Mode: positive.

MsmsSpectrum(title=1, precursor_mz=370.2582, z="1+", peaks=[(352.2477, 999, "C20H34NO4+ loss of H2O"), (90.0544, 603, "C3H8NO2+"), (334.2374, 397, "C20H32NO3+ loss of 2 H2O"), (263.2002, 352, "C17H27O2+"), (121.1007, 310, "C9H13+"), (353.2513, 231), (107.0851, 217, "C8H11+"), (93.0694, 179, "C7H9+"), (79.0538, 163, "C6H7+"), (81.0692, 160, "C6H9+"), (147.1167, 157, "C11H15+"), (91.0537, 149, "C7H7+"), (135.1163, 147, "C10H15+"), (95.0850, 144, "C7H11+"), (370.2587, 143, "precursor"), (111.0801, 100, "C7H11O+"), (119.0851, 85, "C9H11+"), (105.0696, 84, "C8H9+"), (133.1010, 83, "C10H13+"), (335.2404, 79), (145.1011, 72, "C11H13+"), (227.1789, 55, "C17H23+"), (137.0954, 55, "C9H13O+"), (264.2034, 54), (245.1905, 53), (72.0437, 50, "C3H6NO+"), (131.0854, 50, "C10H11+"), (109.1008, 44, "C8H13+")])
-> The ion is C20H36NO5+. (p = 0.99). Elutes at 9.8 min.

MsmsSpectrum(title=2, precursor_mz=470.2744, z="1+", peaks=[(70.0279, 999, "C3H4NO+"), (348.2537, 552, "C21H34NO3+"), (388.2486, 470, "C23H34NO4+ loss of CH6O4"), (380.2797, 264, "C22H38NO4+ loss of C2H2O4"), (95.0850, 242, "C7H11+"), (362.2690, 240, "C22H36NO3+"), (88.0393, 207, "C3H6NO2+"), (337.2366, 185, "C20H33O4+"), (330.2433, 179), (406.2574, 174, "C23H36NO5+ loss of CH2O2 + H2O"), (109.1005, 157, "C8H13+"), (81.0700, 137, "C6H9+"), (389.2519, 122), (349.2545, 108), (121.1007, 105, "C9H13+"), (84.0441, 85, "C4H6NO+"), (135.1174, 78), (93.0694, 75, "C7H9+"), (79.0536, 71, "C6H7+"), (452.2614, 68, "C24H38NO7+ loss of H2O"), (319.2294, 64), (131.0849, 62, "C10H11+"), (338.2388, 57), (119.0845, 52, "C9H11+"), (91.0540, 51, "C7H7+")])
-> Tentative composition C24H40NO8+. (p = 0.80). Elutes at 10.0 min.

MsmsSpectrum(title=3, precursor_mz=470.2747, z="1+", peaks=[(70.0279, 999, "C3H4NO+"), (348.2528, 636, "C21H34NO3+"), (388.2477, 611, "C23H34NO4+ loss of CH6O4"), (95.0850, 280, "C7H11+"), (362.2689, 263, "C22H36NO3+"), (380.2787, 209, "C22H38NO4+ loss of C2H2O4"), (406.2593, 205, "C23H36NO5+ loss of CH2O2 + H2O"), (337.2375, 200, "C20H33O4+"), (330.2434, 191), (88.0388, 156, "C3H6NO2+"), (109.1009, 149, "C8H13+"), (389.2523, 140), (349.2553, 127), (121.1005, 97, "C9H13+"), (81.0692, 91, "C6H9+"), (84.0435, 83, "C4H6NO+"), (107.0852, 81, "C8H11+"), (452.2621, 80, "C24H38NO7+ loss of H2O"), (93.0692, 77, "C7H9+"), (135.1176, 77), (266.1745, 73, "C15H24NO3+"), (102.0545, 72, "C4H8NO2+"), (332.2586, 70, "C21H34NO2+"), (124.0382, 64, "C6H6NO2+"), (350.2700, 62), (381.2841, 62), (79.0536, 61, "C6H7+"), (319.2257, 60, "C20H31O3+")])
-> Tentative composition C24H40NO8+. (p = 0.80). Elutes at 10.0 min.

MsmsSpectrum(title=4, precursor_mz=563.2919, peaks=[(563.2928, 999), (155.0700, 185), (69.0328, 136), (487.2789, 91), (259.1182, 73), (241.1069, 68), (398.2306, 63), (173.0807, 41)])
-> Not annotated. Elutes at 10.1 min.

MsmsSpectrum(title=5, precursor_mz=585.2527, z="1+", peaks=[(585.2504, 999, "precursor"), (309.1309, 284), (281.0997, 248), (195.0631, 203), (223.0937, 162, "C10H16NaO4+"), (299.1107, 160, "C14H19O7+"), (213.0733, 134, "C8H14NaO5+"), (395.1666, 124), (385.1466, 100), (367.1370, 50, "C18H23O8+"), (481.2056, 39, "C24H33O10+"), (70.0283, 36), (310.1355, 31), (342.9529, 28), (327.9308, 28), (282.1039, 25)])
-> Likely formula C26H42O13 ([M+Na]+, ion C26H42NaO13+). Likely class: Carboxylic acids and derivatives. (p = 0.99). Elutes at 10.1 min.
Candidates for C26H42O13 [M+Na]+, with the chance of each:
- CCOC(=O)CC(C)OC(=O)CC(C)OC(=O)CC(C)OC(=O)CC(C)OC(=O)CC(C)OC(=O)CC(C)O (in silico): 0.15
- something else: 0.85

MsmsSpectrum(title=6, precursor_mz=585.2513, z="1+", peaks=[(585.2505, 999, "precursor"), (309.1304, 276, "C14H22NaO6+"), (281.0997, 213), (195.0629, 183, "C8H12NaO4+"), (223.0939, 167, "C10H16NaO4+"), (299.1108, 157, "C14H19O7+"), (213.0733, 114, "C8H14NaO5+"), (395.1681, 105), (385.1469, 82), (481.2055, 46, "C24H33O10+"), (282.1042, 39), (159.0766, 37, "C9H12NaO+"), (101.0585, 37, "C5H9O2+"), (426.2486, 36), (367.1348, 34, "C16H24NaO8+"), (310.1342, 33), (327.9327, 28), (70.0283, 24), (342.9548, 23), (471.1834, 20), (224.0981, 20)])
-> Likely formula C26H42O13 ([M+Na]+, ion C26H42NaO13+). Likely class: Carboxylic acids and derivatives. (p = 0.99). Elutes at 10.2 min.
Candidates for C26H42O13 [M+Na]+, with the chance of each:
- CCOC(=O)CC(C)OC(=O)CC(C)OC(=O)CC(C)OC(=O)CC(C)OC(=O)CC(C)OC(=O)CC(C)O (in silico): 0.15
- something else: 0.85

MsmsSpectrum(title=7, precursor_mz=539.2095, z="1+", peaks=[(539.2079, 999, "precursor"), (281.0992, 679, "C12H18NaO6+"), (195.0622, 330, "C8H12NaO4+"), (367.1360, 234), (453.1726, 76), (105.0702, 64, "C8H9+"), (282.1016, 58), (368.1398, 45), (196.0671, 29), (133.0848, 26), (159.0748, 25)])
-> The ion is C24H36NaO12+. (p = 1.00). Elutes at 10.3 min.

MsmsSpectrum(title=8, precursor_mz=517.2286, z="1+", peaks=[(155.0696, 999, "C8H11O3+"), (69.0325, 491, "C4H5O+"), (241.1069, 322, "C12H17O5+"), (105.0688, 137, "C8H9+"), (261.0065, 134), (259.1175, 120, "C12H19O6+"), (173.0809, 114, "C8H13O4+"), (327.1431, 112, "C16H23O7+"), (345.1527, 109, "C16H25O8+"), (156.0733, 91), (87.0430, 74, "C4H7O2+"), (121.0647, 42, "C8H9O+")])
-> The ion is C24H37O12+. (p = 0.94). Elutes at 10.3 min.

MsmsSpectrum(title=9, precursor_mz=384.2746, z="1+", peaks=[(366.2633, 999, "C21H36NO4+ loss of H2O"), (90.0543, 344, "C3H8NO2+"), (121.1008, 257, "C9H13+"), (367.2668, 210), (348.2531, 190, "C21H34NO3+ loss of 2 H2O"), (135.1166, 178, "C10H15+"), (277.2166, 174, "C18H29O2+"), (384.2745, 124, "precursor"), (93.0693, 114, "C7H9+"), (81.0691, 109, "C6H9+"), (147.1163, 108, "C11H15+"), (95.0850, 104, "C7H11+"), (107.0849, 90, "C8H11+"), (79.0535, 80, "C6H7+"), (91.0540, 80, "C7H7+"), (83.0851, 74, "C6H11+"), (105.0693, 61, "C8H9+"), (72.0433, 60, "C3H6NO+"), (149.1324, 51, "C11H17+"), (133.1006, 51, "C10H13+"), (109.1004, 50, "C8H13+"), (119.0846, 45, "C9H11+"), (259.2050, 35), (278.2199, 33), (349.2560, 33), (163.1116, 30), (339.2324, 27), (165.1269, 25)])
-> Likely formula C21H37NO5 ([M+H]+, ion C21H38NO5+). (p = 0.91). Elutes at 10.3 min.

MsmsSpectrum(title=10, precursor_mz=539.2101, z="1+", peaks=[(539.2089, 999, "precursor"), (281.0993, 573, "C12H18NaO6+"), (195.0626, 286, "C8H12NaO4+"), (367.1357, 229), (282.1029, 67), (453.1730, 55), (368.1411, 34), (105.0698, 30, "C8H9+"), (196.0662, 28), (454.1777, 15)])
-> The ion is C24H36NaO12+. (p = 1.00). Elutes at 10.3 min.

MsmsSpectrum(title=11, precursor_mz=517.2280, z="1+", peaks=[(155.0697, 999, "C8H11O3+"), (69.0326, 584, "C4H5O+"), (241.1067, 283, "C12H17O5+"), (259.1173, 121, "C12H19O6+"), (345.1537, 93, "C16H25O8+"), (173.0804, 80, "C8H13O4+"), (87.0436, 79, "C4H7O2+"), (327.1448, 68), (156.0729, 61), (261.0067, 54, "C5H9O12+"), (105.0698, 42, "C8H9+"), (431.1898, 36), (517.2261, 33, "precursor"), (70.0355, 30), (242.1107, 22), (133.0860, 17)])
-> Likely formula C24H36O12 ([M+H]+, ion C24H37O12+). (p = 0.94). Elutes at 10.3 min.
Candidates, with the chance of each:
- CC1CC(=O)OC(C)CC(=O)OC(C)CC(=O)OC(C)CC(=O)OC(C)CC(=O)OC(C)CC(=O)O1 as [M+H]+: 0.49
- CC(O)CC(=O)OC(C)CC(=O)OC(C)CC(=O)OC(C)CC(=O)OC(C)CC(=O)OC(C)CC(=O)O as [M+H-H2O]+: 0.13
- CCC1OC(=O)C(CC)OC(=O)C(CC)OC(=O)C(CC)OC(=O)C(CC)OC(=O)C(CC)OC1=O as [M+H]+: 0.03
- something else: 0.35

MsmsSpectrum(title=12, precursor_mz=534.2549, z="1+", peaks=[(155.0699, 999, "C8H11O3+"), (69.0326, 954, "C4H5O+"), (241.1066, 360, "C12H17O5+"), (517.2262, 332, "C24H37O12+ loss of NH3"), (534.2521, 296, "precursor"), (259.1188, 215, "C15H17NO3+•"), (345.1539, 187, "C16H25O8+"), (327.1422, 155, "C16H23O7+"), (87.0431, 145, "C4H7O2+"), (173.0801, 116, "C8H13O4+"), (431.1891, 109, "C20H31O10+"), (518.2297, 94), (156.0727, 84), (242.1112, 46), (413.1796, 44, "C20H29O9+")])
-> The ion is C24H40NO12+. (p = 0.97). Elutes at 10.3 min.

MsmsSpectrum(title=13, precursor_mz=366.2636, z="1+", peaks=[(366.2639, 999, "precursor"), (277.2162, 412, "C18H29O2+ loss of C3H7NO2"), (348.2527, 382, "C21H34NO3+ loss of H2O"), (90.0545, 356, "C3H8NO2+"), (121.1010, 327, "C9H13+"), (135.1172, 200, "C10H15+"), (95.0850, 160, "C7H11+"), (81.0694, 152, "C6H9+"), (93.0690, 149, "C7H9+"), (147.1165, 121, "C11H15+"), (72.0442, 114, "C3H6NO+"), (107.0847, 107, "C8H11+"), (133.1001, 102, "C10H13+"), (79.0543, 98, "C6H7+"), (278.2193, 93), (83.0856, 85, "C6H11+"), (306.2451, 77), (349.2566, 74), (109.1001, 68, "C8H13+"), (324.2518, 66, "C19H34NO3+ loss of C2H2O"), (149.1315, 65, "C11H17+"), (259.2078, 62), (105.0701, 55, "C8H9+")])
-> The ion is C21H36NO4+. (p = 0.99). Elutes at 10.3 min.

MsmsSpectrum(title=14, precursor_mz=261.0071, z="1+", peaks=[(230.9598, 999, "C8H7O2S3+ loss of C2H6"), (245.9835, 710, "C9H10O2S3+•"), (261.0069, 427, "precursor"), (199.0246, 289, "C9H11OS2+ loss of CH2OS"), (244.9753, 168, "C9H9O2S3+ loss of CH4"), (185.0086, 156, "C8H9OS2+ loss of C2H4OS"), (202.9651, 148, "C7H7OS3+ loss of C3H6O"), (235.0861, 128), (231.9615, 122), (227.0186, 119, "C10H11O2S2+ loss of H2S"), (171.0291, 101, "C8H11S2+ loss of C2H2O2S"), (211.9966, 97), (246.9850, 77), (232.9566, 75), (123.0257, 74, "C7H7S+"), (233.0119, 73, "C9H13OS3+ loss of CO"), (217.9901, 72), (247.9795, 71), (138.0489, 64), (184.0018, 61), (174.9694, 59, "C6H7S3+ loss of C4H6O2"), (213.0026, 59, "C9H9O2S2+ loss of CH4S"), (168.9763, 56, "C7H5OS2+ loss of C3H8OS"), (198.9868, 47, "C8H7O2S2+ loss of C2H6S"), (197.9815, 46), (184.9726, 42, "C7H5O2S2+ loss of C3H8S"), (124.0331, 41), (142.0536, 33)])
-> Likely formula C10H12O2S3 ([M+H]+, ion C10H13O2S3+). Likely class: Organooxygen compounds. (p = 0.95). Elutes at 10.4 min.
Candidates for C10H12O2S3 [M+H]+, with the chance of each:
- CSC1=C(C)C(=O)C(SC)=C(SC)C1=O: 0.30
- CSC1=C(C)C(SC)=C(SC)C(=O)C1=O (in silico): 0.03
- something else: 0.67

MsmsSpectrum(title=15, precursor_mz=370.2949, z="1+", peaks=[(90.0542, 999, "C3H8NO2+"), (370.2947, 587, "precursor"), (352.2849, 301, "C21H38NO3+ loss of H2O"), (95.0849, 164, "C7H11+"), (81.0689, 102, "C6H9+"), (83.0847, 91, "C6H11+"), (109.1006, 91, "C8H13+"), (353.2891, 64), (93.0694, 64, "C7H9+"), (72.0438, 63, "C3H6NO+"), (121.0996, 61), (334.2724, 58, "C21H36NO2+ loss of 2 H2O"), (79.0537, 47, "C6H7+"), (107.0849, 46, "C8H11+"), (97.1010, 45, "C7H13+")])
-> The ion is C21H40NO4+. (p = 1.00). Elutes at 10.5 min.

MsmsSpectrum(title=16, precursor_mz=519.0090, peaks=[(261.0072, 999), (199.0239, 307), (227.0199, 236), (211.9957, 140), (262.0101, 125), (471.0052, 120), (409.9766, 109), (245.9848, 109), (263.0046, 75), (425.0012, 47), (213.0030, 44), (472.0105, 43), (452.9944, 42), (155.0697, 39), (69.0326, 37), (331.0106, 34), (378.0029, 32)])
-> No confident match or formula. Elutes at 10.5 min.

MsmsSpectrum(title=17, precursor_mz=370.2948, z="1+", peaks=[(90.0545, 999, "C3H8NO2+"), (370.2953, 665, "precursor"), (352.2847, 370, "C21H38NO3+ loss of H2O"), (95.0852, 177, "C7H11+"), (81.0694, 120, "C6H9+"), (109.1009, 80, "C8H13+"), (83.0849, 73, "C6H11+"), (353.2891, 69), (72.0436, 64, "C3H6NO+"), (334.2745, 62), (97.1008, 54, "C7H13+"), (91.0556, 53), (121.1005, 47, "C9H13+"), (93.0692, 44, "C7H9+"), (107.0854, 41, "C8H11+"), (79.0537, 36), (123.1164, 34), (69.0689, 32), (119.0855, 26), (133.1010, 26), (135.1171, 25), (263.2370, 24), (67.0537, 23), (147.1163, 23), (105.0702, 21), (149.1315, 20), (97.0644, 18), (161.1321, 16)])
-> The ion is C21H40NO4+. (p = 1.00). Elutes at 10.6 min.

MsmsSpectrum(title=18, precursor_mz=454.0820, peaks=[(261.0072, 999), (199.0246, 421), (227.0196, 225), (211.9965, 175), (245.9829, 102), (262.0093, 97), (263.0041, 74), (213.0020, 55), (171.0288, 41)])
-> Not annotated. Elutes at 10.7 min.

MsmsSpectrum(title=19, precursor_mz=261.0071, z="1+", peaks=[(261.0071, 999, "precursor"), (199.0246, 864, "C9H11OS2+ loss of CH2OS"), (211.9962, 856, "C9H8O2S2+•"), (227.0196, 697, "C10H11O2S2+ loss of H2S"), (230.9605, 687, "C8H7O2S3+ loss of C2H6"), (235.0866, 646), (245.9837, 418, "C9H10O2S3+•"), (213.0031, 377, "C9H9O2S2+ loss of CH4S"), (184.0012, 350, "C8H8OS2+•"), (124.0337, 303, "C7H8S+•"), (123.0260, 260, "C7H7S+"), (198.9882, 236, "C8H7O2S2+ loss of C2H6S"), (171.0297, 234, "C8H11S2+ loss of C2H2O2S"), (138.0498, 205, "C8H10S+•"), (156.0056, 180, "C7H8S2+•"), (185.0087, 174, "C8H9OS2+ loss of C2H4OS"), (91.0534, 141, "C7H7+"), (214.0103, 139, "C9H10O2S2+•"), (142.0524, 137), (202.9653, 135, "C7H7OS3+ loss of C3H6O"), (151.0213, 129, "C8H7OS+"), (200.0278, 115), (125.0398, 110), (157.0134, 98, "C7H9S2+"), (244.9741, 94, "C9H9O2S3+ loss of CH4"), (232.9572, 93), (81.0331, 91, "C5H5O+"), (228.0234, 85)])
-> The ion is C10H13O2S3+. Likely class: Organooxygen compounds. (p = 1.00). Elutes at 10.8 min.

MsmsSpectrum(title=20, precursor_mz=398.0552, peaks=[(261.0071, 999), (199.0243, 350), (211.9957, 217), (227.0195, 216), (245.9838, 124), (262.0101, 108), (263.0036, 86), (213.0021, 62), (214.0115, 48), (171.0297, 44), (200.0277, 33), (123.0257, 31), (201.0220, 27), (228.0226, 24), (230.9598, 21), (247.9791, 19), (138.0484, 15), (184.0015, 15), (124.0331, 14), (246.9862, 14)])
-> Unknown. Elutes at 10.8 min.

MsmsSpectrum(title=21, precursor_mz=261.0069, z="1+", peaks=[(261.0064, 999, "precursor"), (211.9957, 720, "C9H8O2S2+•"), (199.0246, 702, "C9H11OS2+ loss of CH2OS"), (230.9612, 609), (227.0191, 601, "C10H11O2S2+ loss of H2S"), (124.0338, 324, "C7H8S+•"), (245.9832, 323, "C9H10O2S3+•"), (213.0035, 294, "C9H9O2S2+ loss of CH4S"), (123.0260, 286, "C7H7S+"), (184.0013, 286, "C8H8OS2+•"), (235.0871, 283), (171.0292, 191, "C8H11S2+ loss of C2H2O2S"), (138.0496, 180, "C8H10S+•"), (202.9664, 151), (185.0080, 150, "C8H9OS2+ loss of C2H4OS"), (214.0107, 139, "C9H10O2S2+•"), (91.0540, 126, "C7H7+"), (198.9887, 120), (156.0066, 115), (151.0202, 101, "C8H7OS+"), (125.0407, 91, "C7H9S+"), (228.0224, 79), (200.0274, 76), (210.9880, 75, "C9H7O2S2+ loss of CH6S"), (142.0538, 67), (179.0148, 64, "C9H7O2S+ loss of CH6S2"), (217.9888, 63), (182.9930, 60, "C8H7OS2+ loss of C2H6OS")])
-> Likely formula C10H12O2S3 ([M+H]+, ion C10H13O2S3+). Likely class: Organooxygen compounds. (p = 0.99). Elutes at 10.8 min.
Candidates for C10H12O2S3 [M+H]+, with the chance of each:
- CSC1=C(C)C(=O)C(SC)=C(SC)C1=O: 0.30
- CSC1=C(C)C(SC)=C(SC)C(=O)C1=O (in silico): 0.03
- something else: 0.67

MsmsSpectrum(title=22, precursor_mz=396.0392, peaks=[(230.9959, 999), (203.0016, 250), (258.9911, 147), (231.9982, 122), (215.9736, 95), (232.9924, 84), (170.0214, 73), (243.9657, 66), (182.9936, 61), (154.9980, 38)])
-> Not annotated. Elutes at 11.1 min.

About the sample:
Organism or sample type: Burkholderia cenocepacia
Instrument: impact II
This injection: method: positive mode, impact II; medium: M9 minimal medium; strain: J2315; genotype: wild type; extract: C18 SPE
Study: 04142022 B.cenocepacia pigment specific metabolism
